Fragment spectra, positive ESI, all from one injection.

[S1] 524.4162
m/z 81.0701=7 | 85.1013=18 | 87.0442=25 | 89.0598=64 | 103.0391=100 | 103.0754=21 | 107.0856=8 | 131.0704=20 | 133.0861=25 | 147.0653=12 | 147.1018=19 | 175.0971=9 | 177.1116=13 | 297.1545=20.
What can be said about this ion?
Ion C27H58NO8+, likely [M+NH4]+ of C27H54O8; structure open. Class: Carboxylic acids and derivatives. tR 11.4 min.

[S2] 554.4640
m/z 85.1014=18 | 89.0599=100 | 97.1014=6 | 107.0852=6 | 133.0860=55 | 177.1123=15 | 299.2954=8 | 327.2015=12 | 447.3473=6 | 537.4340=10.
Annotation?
Ion C29H64NO8+, likely [M+NH4]+ of C29H60O8; structure open. Class: Organooxygen compounds. tR 11.6 min.
Chance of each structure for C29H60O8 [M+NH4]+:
CCCCCCCCCCCCCCCOCCOCCOCCOCCOCCOCCOCCO 0.48
not listed 0.52

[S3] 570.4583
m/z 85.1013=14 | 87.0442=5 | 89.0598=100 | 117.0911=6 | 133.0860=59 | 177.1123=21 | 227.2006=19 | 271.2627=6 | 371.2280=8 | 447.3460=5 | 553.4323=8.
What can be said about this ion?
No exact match. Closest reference: Polidocanol, CCCCCCCCCCCCOCCOCCOCCOCCOCCOCCOCCOCCOCCO ([M+NH4]+ 600.4681), shifted by -30.0106 (-CH2O). Ion C29H64NO9+, neutral C29H60O9. Treat the relationship as a lead only. tR 11.1 min.

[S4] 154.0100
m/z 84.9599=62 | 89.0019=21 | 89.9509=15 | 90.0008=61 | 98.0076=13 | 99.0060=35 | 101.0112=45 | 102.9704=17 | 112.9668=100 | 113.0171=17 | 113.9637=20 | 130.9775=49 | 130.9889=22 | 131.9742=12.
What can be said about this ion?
No annotation. tR 13.2 min.

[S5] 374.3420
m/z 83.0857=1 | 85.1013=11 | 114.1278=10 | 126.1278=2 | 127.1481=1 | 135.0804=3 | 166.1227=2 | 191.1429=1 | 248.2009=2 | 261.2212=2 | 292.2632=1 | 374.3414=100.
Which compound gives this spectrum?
Ion C25H44NO+, likely [M+H]+ of C25H43NO; structure open. Class: Benzene and substituted derivatives. tR 10.0 min.

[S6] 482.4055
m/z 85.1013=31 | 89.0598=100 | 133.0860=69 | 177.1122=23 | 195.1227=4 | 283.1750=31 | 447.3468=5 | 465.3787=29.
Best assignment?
Ion C25H56NO7+, likely [M+NH4]+ of C25H52O7; structure open. Class: Organooxygen compounds. tR 10.8 min.
Chance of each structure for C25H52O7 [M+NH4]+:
CCCCCCCCCCCCCOCCOCCOCCOCCOCCOCCO 0.30
CC(C)CCCCCCCCCCOCCOCCOCCOCCOCCOCCO 0.09
not listed 0.61

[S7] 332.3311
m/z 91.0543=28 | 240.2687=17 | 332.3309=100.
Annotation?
Benzyl-dimethyl-tetradecylammonium, CCCCCCCCCCCCCC[N+](C)(C)Cc1ccccc1 or a close isomer (C23H42N, [M]+). Class: Benzene and substituted derivatives. tR 10.5 min.
Chance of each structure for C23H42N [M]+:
Benzyl-dimethyl-tetradecylammonium, CCCCCCCCCCCCCC[N+](C)(C)Cc1ccccc1 0.99
not listed 0.01

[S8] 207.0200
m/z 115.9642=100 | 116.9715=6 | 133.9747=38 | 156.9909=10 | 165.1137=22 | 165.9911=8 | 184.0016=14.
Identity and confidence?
Unassigned. tR 12.0 min.

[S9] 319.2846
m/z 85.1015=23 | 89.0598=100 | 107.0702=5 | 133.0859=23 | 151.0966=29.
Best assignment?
[M+H]+ of C18H38O4. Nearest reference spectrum Triethylene Glycol Monododecyl Ether, CCCCCCCCCCCCOCCOCCOCCO; the fit is partial, so an isomer is as likely. Chain, branch and double-bond positions are not determined. tR 11.4 min.

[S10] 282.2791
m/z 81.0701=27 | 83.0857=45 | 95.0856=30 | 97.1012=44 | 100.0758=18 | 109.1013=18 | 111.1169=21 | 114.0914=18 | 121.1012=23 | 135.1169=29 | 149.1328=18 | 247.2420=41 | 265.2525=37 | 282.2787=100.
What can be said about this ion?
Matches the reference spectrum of FA 18:1 amide: C18H35NO, ion [M+H]+. The chain is known only by its carbons and double bonds. Belongs to fatty acid amide. tR 11.2 min.

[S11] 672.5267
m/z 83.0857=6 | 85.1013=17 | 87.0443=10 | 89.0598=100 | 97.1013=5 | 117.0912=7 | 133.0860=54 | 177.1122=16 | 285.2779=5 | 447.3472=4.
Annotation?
Ion C34H74NO11+, likely [M+NH4]+ of C34H70O11; structure open. Class: Organooxygen compounds. tR 11.3 min.
Chance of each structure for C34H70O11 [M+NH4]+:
CCCCCCCCCCCCCCOCCOCCOCCOCCOCCOCCOCCOCCOCCOCCO 0.50
not listed 0.50

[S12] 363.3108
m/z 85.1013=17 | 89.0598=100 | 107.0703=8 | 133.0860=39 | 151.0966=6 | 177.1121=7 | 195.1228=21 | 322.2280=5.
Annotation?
Composition C20H43O5+; not identified further. Class: Organooxygen compounds. tR 10.9 min.

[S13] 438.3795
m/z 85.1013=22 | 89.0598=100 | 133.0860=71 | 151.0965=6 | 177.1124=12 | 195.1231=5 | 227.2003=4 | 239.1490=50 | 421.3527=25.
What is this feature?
Ion C23H52NO6+, likely [M+NH4]+ of C23H48O6; structure open. Class: Organooxygen compounds. tR 11.0 min.
Chance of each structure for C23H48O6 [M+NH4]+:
2-[2-[2-[2-(2-tridecoxyethoxy)ethoxy]ethoxy]ethoxy]ethanol, CCCCCCCCCCCCCOCCOCCOCCOCCOCCO 0.30
not listed 0.70

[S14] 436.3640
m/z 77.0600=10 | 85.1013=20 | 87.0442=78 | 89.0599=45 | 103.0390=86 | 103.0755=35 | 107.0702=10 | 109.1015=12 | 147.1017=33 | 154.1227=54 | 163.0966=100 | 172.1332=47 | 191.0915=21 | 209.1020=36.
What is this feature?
Composition C23H50NO6+; not identified further. tR 11.4 min.

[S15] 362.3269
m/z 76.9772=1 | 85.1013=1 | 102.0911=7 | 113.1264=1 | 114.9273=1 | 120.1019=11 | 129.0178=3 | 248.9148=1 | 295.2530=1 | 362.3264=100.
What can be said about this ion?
Composition C20H44NO4+; not identified further. tR 13.2 min.

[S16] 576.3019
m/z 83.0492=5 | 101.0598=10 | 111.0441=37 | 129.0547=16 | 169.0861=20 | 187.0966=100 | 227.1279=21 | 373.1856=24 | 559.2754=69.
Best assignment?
Ion C27H46NO12+, likely [M+NH4]+ of C27H42O12; structure open. tR 10.0 min.

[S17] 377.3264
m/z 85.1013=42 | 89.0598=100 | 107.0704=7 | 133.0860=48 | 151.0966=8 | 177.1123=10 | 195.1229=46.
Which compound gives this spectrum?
Composition C21H45O5+; not identified further. Class: Organooxygen compounds. tR 10.9 min.

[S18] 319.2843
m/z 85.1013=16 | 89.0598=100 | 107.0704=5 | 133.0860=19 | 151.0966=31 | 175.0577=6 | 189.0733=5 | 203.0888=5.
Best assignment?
C18H38O4, [M+H]+: Triethylene Glycol Monododecyl Ether or an isomer (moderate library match). CCCCCCCCCCCCOCCOCCOCCO Chain isomers are possible. tR 10.9 min.

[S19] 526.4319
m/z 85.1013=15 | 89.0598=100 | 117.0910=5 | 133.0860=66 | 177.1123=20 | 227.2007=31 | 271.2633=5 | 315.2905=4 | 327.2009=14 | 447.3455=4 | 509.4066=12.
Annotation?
Ion C27H60NO8+, likely [M+NH4]+ of C27H56O8; structure open. Class: Organooxygen compounds. tR 11.1 min.
Chance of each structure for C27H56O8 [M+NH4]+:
CCCCCCCCCCCCCOCCOCCOCCOCCOCCOCCOCCO 0.45
CC(C)CCCCCCCCCCOCCOCCOCCOCCOCCOCCOCCO 0.06
not listed 0.49

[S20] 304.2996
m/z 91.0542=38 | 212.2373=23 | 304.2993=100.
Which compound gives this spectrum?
Benzododecinium, CCCCCCCCCCCC[N+](C)(C)Cc1ccccc1 or a close isomer (C21H38N, [M]+). Class: Benzene and substituted derivatives. tR 10.1 min.
Chance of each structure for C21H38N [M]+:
Benzododecinium, CCCCCCCCCCCC[N+](C)(C)Cc1ccccc1 0.97
not listed 0.03

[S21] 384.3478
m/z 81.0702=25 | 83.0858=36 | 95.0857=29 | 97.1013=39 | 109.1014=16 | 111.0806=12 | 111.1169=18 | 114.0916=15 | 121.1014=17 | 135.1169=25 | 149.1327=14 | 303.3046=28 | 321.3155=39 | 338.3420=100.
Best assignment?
Ion C23H46NO3+, likely [M+H]+ of C23H45NO3; structure open. tR 11.5 min.
Chance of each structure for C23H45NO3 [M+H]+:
23-amino-23-oxotricosanoic acid, NC(=O)CCCCCCCCCCCCCCCCCCCCCC(=O)O 0.14
not listed 0.86

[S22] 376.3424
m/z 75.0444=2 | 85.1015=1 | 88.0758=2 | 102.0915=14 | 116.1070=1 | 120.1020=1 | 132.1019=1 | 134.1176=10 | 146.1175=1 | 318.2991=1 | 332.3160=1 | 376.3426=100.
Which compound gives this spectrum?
Composition C21H46NO4+; not identified further. Class: Organonitrogen compounds. tR 9.8 min.

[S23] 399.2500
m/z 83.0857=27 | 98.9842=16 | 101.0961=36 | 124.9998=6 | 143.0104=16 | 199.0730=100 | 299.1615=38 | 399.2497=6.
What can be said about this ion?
[M+H]+, C18H39O7P, CCCCOCCOP(=O)(OCCOCCCC)OCCOCCCC, Tri(butoxyethyl)phosphate [level 2] Stereochemistry is not determined. Belongs to Organic acids and derivatives > Organic phosphoric acids and derivatives. tR 10.4 min.

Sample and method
Source given for the study: environmental samples
MS platform: Q Exactive
Setting: coral reef, Moorea
Extract: solid-phase extraction (PPL)
Material: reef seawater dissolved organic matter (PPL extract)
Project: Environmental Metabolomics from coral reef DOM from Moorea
